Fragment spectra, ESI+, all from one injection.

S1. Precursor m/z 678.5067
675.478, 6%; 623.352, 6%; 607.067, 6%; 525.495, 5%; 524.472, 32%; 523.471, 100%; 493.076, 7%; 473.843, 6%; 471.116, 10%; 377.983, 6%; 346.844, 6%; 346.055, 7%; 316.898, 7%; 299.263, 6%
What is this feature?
Ion formula C36H73NO8P+; adduct and structure open. Likely class: Glycerophospholipids. tR 7.5 min.

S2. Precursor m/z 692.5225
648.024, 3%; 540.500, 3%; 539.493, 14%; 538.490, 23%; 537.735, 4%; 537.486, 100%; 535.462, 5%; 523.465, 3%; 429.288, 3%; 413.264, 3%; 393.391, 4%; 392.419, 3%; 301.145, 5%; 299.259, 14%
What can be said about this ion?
Fragments: 537.486 C34H65O4+, 299.259 C18H35O3+. Ion formula C37H75NO8P+; adduct and structure open. Likely class: Glycerophospholipids. tR 9.3 min.

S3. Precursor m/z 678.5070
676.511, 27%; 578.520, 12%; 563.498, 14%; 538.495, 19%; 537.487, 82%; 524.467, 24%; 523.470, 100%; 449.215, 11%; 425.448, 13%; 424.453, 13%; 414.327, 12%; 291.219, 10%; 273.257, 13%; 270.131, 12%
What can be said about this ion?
Fragments: 537.487 C34H65O4+, 524.467 C32H62NO4+, 523.470 C33H63O4+, 424.453 C28H58NO+, 273.257 C20H33+. Fragments are those of a phosphatidylethanolamine. Mass fits PE 31:0, C36H72NO8P, as [M+H]+. tR 9.4 min.

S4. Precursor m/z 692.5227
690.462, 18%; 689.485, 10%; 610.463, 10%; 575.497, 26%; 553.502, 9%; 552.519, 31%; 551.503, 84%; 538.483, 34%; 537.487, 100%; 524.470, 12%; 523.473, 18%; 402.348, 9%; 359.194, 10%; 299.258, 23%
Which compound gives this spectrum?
PE 32:0, C37H74NO8P, [M+H]+; phosphatidylethanolamine by its class-specific fragments. tR 9.9 min.

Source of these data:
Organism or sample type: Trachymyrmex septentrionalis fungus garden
Mass spectrometer: maXis
Sample: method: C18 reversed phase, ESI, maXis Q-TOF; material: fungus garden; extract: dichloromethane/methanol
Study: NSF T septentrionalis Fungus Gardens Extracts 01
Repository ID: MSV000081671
